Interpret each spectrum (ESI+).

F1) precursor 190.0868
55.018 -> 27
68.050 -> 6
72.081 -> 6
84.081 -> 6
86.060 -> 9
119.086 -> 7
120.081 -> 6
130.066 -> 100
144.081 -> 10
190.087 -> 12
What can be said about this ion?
Ion formula C11H12NO2+; adduct and structure open. Estimated probability 1.00. Collision energy 60.

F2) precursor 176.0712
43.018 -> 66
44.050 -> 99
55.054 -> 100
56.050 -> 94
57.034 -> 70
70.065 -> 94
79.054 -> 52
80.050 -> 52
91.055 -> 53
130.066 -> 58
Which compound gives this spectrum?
Fragment formulas: 130.066 C9H8N+, 57.034 C3H5O+, 56.050 C3H6N+, 55.054 C4H7+, 44.050 C2H6N+, 43.018 C2H3O+. Ion formula C10H10NO2+; adduct and structure open. Estimated probability 0.99. Collision energy 90.

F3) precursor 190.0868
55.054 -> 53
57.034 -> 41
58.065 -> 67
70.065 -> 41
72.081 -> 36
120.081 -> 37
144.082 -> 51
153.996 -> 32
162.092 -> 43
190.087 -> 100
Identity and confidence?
Ion formula C11H12NO2+; adduct and structure open. Estimated probability 0.92. Collision energy 60.

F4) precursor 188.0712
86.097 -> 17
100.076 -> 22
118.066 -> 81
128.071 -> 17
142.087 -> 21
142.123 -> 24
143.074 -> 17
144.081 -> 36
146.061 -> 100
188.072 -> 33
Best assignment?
Ion formula C11H10NO2+; adduct and structure open. Estimated probability 1.00. Collision energy 50.

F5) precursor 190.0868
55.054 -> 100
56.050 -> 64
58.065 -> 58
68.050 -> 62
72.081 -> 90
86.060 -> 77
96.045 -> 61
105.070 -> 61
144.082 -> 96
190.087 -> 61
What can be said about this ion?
Ion formula C11H12NO2+; adduct and structure open. Estimated probability 0.92. Collision energy 60.

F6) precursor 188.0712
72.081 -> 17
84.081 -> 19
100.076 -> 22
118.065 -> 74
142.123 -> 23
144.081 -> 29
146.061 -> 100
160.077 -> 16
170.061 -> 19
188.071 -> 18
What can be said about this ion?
Ion formula C11H10NO2+; adduct and structure open. Estimated probability 1.00. Collision energy 50.

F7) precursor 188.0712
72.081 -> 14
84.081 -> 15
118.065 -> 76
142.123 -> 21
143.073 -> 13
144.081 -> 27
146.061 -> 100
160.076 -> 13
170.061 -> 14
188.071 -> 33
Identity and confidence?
Ion formula C11H10NO2+; adduct and structure open. Estimated probability 1.00. Collision energy 50.

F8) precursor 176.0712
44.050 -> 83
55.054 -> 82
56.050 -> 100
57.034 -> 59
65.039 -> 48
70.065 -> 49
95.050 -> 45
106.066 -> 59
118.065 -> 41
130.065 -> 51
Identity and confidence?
Fragment formulas: 57.034 C3H5O+, 56.050 C3H6N+, 55.054 C4H7+, 44.050 C2H6N+. Ion formula C10H10NO2+; adduct and structure open. Estimated probability 1.00. Collision energy 90.

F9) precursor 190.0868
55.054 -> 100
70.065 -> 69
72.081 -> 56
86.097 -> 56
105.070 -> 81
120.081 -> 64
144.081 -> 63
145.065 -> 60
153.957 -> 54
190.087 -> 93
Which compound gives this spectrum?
Ion formula C11H12NO2+; adduct and structure open. Estimated probability 0.92. Collision energy 60.
Possible structures (probability): 0.30 Phenylpropionylglycine, O=C(O)CNC(=O)CCc1ccccc1 as [M+H-H2O]+; 0.03 cyanomethyl 2-(3-methylphenyl)acetate, Cc1cccc(CC(=O)OCC#N)c1 as [M+H]+; 0.67 none of these

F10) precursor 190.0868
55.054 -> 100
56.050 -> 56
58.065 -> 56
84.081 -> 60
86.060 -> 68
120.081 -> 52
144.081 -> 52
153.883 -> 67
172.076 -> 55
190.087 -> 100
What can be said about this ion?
Assigned ions: 172.076 C11H10NO+, 144.081 C10H10N+, 86.060 C4H8NO+, 58.065 C3H8N+, 56.050 C3H6N+, 55.054 C4H7+. Ion formula C11H12NO2+; adduct and structure open. Estimated probability 0.99. Collision energy 60.
Possible structures for C11H13NO3 [M+H-H2O]+ (probability): 0.13 N-acetylphenylalanine, CC(=O)NC(Cc1ccccc1)C(=O)O; 0.87 none of these

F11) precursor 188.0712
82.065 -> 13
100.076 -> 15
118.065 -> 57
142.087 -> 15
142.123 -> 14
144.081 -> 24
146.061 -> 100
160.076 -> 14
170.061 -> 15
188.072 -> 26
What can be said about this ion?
Peaks explained: 170.061 C11H8NO+, 146.061 C9H8NO+, 144.081 C10H10N+, 118.065 C8H8N+. Ion formula C11H10NO2+; adduct and structure open. Estimated probability 1.00. Collision energy 50.

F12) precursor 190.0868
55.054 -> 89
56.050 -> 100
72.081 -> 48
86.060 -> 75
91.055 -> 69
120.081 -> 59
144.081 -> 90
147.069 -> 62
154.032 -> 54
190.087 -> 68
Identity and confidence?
Ion formula C11H12NO2+; adduct and structure open. Estimated probability 0.99. Collision energy 60.
Possible structures for C11H13NO3 [M+H-H2O]+ (probability): 0.13 N-acetylphenylalanine, CC(=O)NC(Cc1ccccc1)C(=O)O; 0.87 none of these

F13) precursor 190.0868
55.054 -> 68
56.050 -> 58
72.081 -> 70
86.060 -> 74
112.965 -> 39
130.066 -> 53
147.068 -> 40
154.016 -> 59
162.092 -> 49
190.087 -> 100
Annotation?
Tentative composition C11H12NO2+. Estimated probability 0.70. Collision energy 60.
Possible structures for C11H11NO2 [M+H]+ (probability): 0.36 2-(5-methoxy-1H-indol-3-yl)acetaldehyde, COc1ccc2[nH]cc(CC=O)c2c1; 0.64 none of these

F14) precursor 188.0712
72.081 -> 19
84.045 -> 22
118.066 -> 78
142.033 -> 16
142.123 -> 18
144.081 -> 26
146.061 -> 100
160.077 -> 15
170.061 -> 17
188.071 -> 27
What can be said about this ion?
Ion formula C11H10NO2+; adduct and structure open. Estimated probability 1.00. Collision energy 50.

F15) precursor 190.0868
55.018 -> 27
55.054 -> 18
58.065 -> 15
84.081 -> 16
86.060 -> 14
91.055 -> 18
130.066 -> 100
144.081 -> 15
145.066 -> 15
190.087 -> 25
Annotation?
Fragments: 145.066 C10H9O+, 144.081 C10H10N+, 130.066 C9H8N+, 91.055 C7H7+, 55.054 C4H7+, 55.018 C3H3O+. Ion formula C11H12NO2+; adduct and structure open. Likely class: Indoles and derivatives. Estimated probability 1.00. Collision energy 60.

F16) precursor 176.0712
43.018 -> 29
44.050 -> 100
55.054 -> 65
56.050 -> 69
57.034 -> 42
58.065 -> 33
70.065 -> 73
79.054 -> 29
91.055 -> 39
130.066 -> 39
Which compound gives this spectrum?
Ion formula C10H10NO2+; adduct and structure open. Estimated probability 0.99. Collision energy 90.

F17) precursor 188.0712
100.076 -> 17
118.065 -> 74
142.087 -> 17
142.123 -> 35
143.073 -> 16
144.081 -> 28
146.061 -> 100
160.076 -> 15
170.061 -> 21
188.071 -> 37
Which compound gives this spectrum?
Ion formula C11H10NO2+; adduct and structure open. Estimated probability 1.00. Collision energy 50.

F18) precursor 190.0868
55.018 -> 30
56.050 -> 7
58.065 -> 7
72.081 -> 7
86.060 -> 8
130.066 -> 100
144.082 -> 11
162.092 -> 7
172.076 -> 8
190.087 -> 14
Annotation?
Ion formula C11H12NO2+; adduct and structure open. Likely class: Indoles and derivatives. Estimated probability 1.00. Collision energy 60.

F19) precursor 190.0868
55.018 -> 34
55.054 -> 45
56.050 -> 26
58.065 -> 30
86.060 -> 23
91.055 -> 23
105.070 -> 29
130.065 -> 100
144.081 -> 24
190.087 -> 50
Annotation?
C11H12NO2+; most likely C11H11NO2 as [M+H]+. No structure assigned. Estimated probability 0.93. Collision energy 60.

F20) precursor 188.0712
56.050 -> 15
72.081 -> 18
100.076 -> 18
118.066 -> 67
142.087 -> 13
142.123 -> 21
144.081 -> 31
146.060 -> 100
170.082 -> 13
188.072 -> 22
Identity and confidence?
Ion formula C11H10NO2+; adduct and structure open. Estimated probability 1.00. Collision energy 50.

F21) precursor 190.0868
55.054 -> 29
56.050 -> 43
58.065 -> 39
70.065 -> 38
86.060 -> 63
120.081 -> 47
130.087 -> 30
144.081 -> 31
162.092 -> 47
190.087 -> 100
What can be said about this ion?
Ion formula C11H12NO2+; adduct and structure open. Likely class: Carboxylic acids and derivatives. Estimated probability 0.99. Collision energy 60.

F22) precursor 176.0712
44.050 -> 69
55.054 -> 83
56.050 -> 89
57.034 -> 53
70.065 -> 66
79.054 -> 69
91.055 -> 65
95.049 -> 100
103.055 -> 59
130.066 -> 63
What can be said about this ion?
Ion formula C10H10NO2+; adduct and structure open. Estimated probability 1.00. Collision energy 90.

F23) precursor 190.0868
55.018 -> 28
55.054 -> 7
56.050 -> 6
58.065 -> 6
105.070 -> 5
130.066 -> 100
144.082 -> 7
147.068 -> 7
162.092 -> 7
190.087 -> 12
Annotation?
Ion formula C11H12NO2+; adduct and structure open. Likely class: Indoles and derivatives. Estimated probability 1.00. Collision energy 60.

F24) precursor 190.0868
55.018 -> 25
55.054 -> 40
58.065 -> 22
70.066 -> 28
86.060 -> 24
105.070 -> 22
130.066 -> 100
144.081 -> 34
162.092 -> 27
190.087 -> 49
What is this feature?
Ion formula C11H12NO2+; adduct and structure open. Estimated probability 1.00. Collision energy 60.

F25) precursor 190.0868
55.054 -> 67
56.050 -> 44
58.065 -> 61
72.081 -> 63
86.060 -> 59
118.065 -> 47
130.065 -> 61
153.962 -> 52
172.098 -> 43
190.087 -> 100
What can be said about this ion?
Ion formula C11H12NO2+; adduct and structure open. Likely class: Indoles and derivatives. Estimated probability 0.99. Collision energy 60.

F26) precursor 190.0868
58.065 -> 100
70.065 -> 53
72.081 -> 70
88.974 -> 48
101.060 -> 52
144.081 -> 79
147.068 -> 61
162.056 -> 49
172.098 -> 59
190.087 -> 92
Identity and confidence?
Ion formula C11H12NO2+; adduct and structure open. Likely class: Indoles and derivatives. Estimated probability 0.99. Collision energy 60.
Possible structures for C11H11NO2 [M+H]+ (probability): 0.13 Indole-3-propionic acid, O=C(O)CCc1c[nH]c2ccccc12; 0.87 none of these

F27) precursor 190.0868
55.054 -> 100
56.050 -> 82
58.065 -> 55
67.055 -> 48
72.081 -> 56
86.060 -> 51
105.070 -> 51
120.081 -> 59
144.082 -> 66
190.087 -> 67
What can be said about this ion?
Ion formula C11H12NO2+; adduct and structure open. Estimated probability 0.95. Collision energy 60.

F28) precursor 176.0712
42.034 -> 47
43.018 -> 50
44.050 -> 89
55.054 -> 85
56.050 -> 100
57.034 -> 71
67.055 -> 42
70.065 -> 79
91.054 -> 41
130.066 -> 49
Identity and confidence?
Ion formula C10H10NO2+; adduct and structure open. Estimated probability 0.99. Collision energy 90.

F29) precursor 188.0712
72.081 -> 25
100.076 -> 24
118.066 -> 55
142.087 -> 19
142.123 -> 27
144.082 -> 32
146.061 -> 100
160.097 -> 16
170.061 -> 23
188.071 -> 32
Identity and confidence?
Ion formula C11H10NO2+; adduct and structure open. Estimated probability 1.00. Collision energy 50.

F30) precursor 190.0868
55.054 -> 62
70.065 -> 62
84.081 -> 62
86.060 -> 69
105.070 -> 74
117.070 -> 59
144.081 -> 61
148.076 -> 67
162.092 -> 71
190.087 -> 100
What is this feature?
Peaks explained: 162.092 C10H12NO+, 148.076 C9H10NO+, 105.070 C8H9+, 86.060 C4H8NO+. Ion formula C11H12NO2+; adduct and structure open. Likely class: Benzene and substituted derivatives. Estimated probability 0.99. Collision energy 60.
Possible structures for C11H11NO2 [M+H]+ (probability): 0.48 Phensuximide, CN1C(=O)CC(c2ccccc2)C1=O; 0.52 none of these

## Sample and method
MS platform: Thermo Orbitrap Exploris 480
Clinical group: ME/CFS patient
Extract: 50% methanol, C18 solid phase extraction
Material: feces
Sample metadata: condition: MECFS; chromatography: Reversed phase; CORTECS UPLC T3 (50 x 2.1mm, 1.6um); sample source: Fecal sample
Project: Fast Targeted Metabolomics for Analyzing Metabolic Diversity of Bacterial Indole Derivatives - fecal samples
